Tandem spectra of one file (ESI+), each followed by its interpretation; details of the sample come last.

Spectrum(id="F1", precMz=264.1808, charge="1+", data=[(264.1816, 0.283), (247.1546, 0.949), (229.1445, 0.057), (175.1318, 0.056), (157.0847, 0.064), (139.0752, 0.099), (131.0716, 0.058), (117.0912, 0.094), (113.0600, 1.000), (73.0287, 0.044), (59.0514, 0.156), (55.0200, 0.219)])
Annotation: C12H26NO5+; most likely C12H22O5 as [M+NH4]+. No structure assigned. Retention 28 s.
Fragment ions: m/z 73.0287 C3H5O2+ | m/z 113.0600 C6H9O2+ | m/z 117.0912 C6H13O2+ | m/z 139.0752 C8H11O2+ | m/z 229.1445 C12H21O4+ (loss of H2O + NH3) | m/z 247.1546 C12H23O5+ (loss of NH3) | m/z 264.1816 C12H26NO5+ precursor

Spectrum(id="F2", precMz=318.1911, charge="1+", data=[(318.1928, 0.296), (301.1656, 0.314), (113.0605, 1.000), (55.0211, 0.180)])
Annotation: The ion is best explained as C15H28NO6+. Retention 36 s.
Fragment ions: m/z 113.0605 C6H9O2+ | m/z 301.1656 C15H25O6+ (loss of NH3) | m/z 318.1928 C15H28NO6+ precursor

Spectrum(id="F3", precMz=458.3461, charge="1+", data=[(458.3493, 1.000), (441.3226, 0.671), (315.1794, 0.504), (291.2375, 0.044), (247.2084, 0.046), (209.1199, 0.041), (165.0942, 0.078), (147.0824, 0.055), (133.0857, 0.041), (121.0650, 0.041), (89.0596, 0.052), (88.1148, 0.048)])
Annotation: C25H48NO6+; most likely C25H44O6 as [M+NH4]+. No structure assigned. Class: Benzene and substituted derivatives. Retention 91 s.
Structure candidates for C25H44O6 [M+NH4]+, most likely first: CCCCCCC(C)(C)c1ccc(OCCOCCOCCOCCOCCO)cc1 (50%) | CCCCCCCCCc1ccc(OCCOCCOCCOCCOCCO)cc1 (6%) | CCC(C)CCC(CC)c1ccc(OCCOCCOCCOCCOCCO)cc1 (4%) | CCCCCC(C)(CC)c1ccc(OCCOCCOCCOCCOCCO)cc1 (4%) | other (36%)
Fragment ions: m/z 121.0650 C8H9O+ | m/z 315.1794 C16H27O6+ | m/z 441.3226 C25H45O6+ (loss of NH3) | m/z 458.3493 C25H48NO6+ precursor

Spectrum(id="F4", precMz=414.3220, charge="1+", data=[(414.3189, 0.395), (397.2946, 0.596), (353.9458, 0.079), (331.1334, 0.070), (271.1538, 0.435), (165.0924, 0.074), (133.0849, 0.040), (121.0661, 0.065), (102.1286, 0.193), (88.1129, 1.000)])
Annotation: Ion formula C23H44NO5+; adduct and structure open. Retention 93 s.
Fragment ions: m/z 271.1538 C14H23O5+ | m/z 397.2946 C23H41O5+ (loss of NH3) | m/z 414.3189 C23H44NO5+ precursor

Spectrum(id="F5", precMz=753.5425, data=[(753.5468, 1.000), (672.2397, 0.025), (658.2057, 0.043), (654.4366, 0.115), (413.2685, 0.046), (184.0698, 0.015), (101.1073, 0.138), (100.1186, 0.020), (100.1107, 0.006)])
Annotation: No annotation. Retention 344 s.

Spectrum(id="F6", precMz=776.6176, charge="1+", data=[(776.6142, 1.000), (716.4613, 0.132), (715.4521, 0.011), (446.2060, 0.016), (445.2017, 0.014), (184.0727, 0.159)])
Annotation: phosphatidylcholine; PC 35:0; C43H86NO8P; [M+H]+. Only the total of carbons and double bonds is known. Retention 444 s.
Fragment ions: m/z 184.0727 C5H15NO4P+ | m/z 776.6142 C43H87NO8P+ precursor

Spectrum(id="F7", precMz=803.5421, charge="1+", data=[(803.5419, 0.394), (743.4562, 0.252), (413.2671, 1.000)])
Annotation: Ion formula C48H76NaO8+; adduct and structure open. Retention 452 s.

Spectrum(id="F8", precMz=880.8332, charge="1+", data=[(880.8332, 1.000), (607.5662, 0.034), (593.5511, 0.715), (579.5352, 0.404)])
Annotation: C55H110NO6+; most likely C55H106O6 as [M+NH4]+. No structure assigned. Class: Glycerolipids. Retention 659 s.
Fragment ions: m/z 579.5352 C37H71O4+ | m/z 593.5511 C38H73O4+ | m/z 607.5662 C39H75O4+ | m/z 880.8332 C55H110NO6+ precursor

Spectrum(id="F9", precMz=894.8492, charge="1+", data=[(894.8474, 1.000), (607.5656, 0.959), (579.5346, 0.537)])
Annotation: C56H112NO6+; most likely C56H108O6 as [M+NH4]+. No structure assigned. Class: Glycerolipids. Retention 665 s.
Fragment ions: m/z 579.5346 C37H71O4+ | m/z 607.5656 C39H75O4+ | m/z 894.8474 C56H112NO6+ precursor

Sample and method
Sample: material: lipid standards; method: reversed-phase LC-MS, positive mode, QTOF; run type: standard
Data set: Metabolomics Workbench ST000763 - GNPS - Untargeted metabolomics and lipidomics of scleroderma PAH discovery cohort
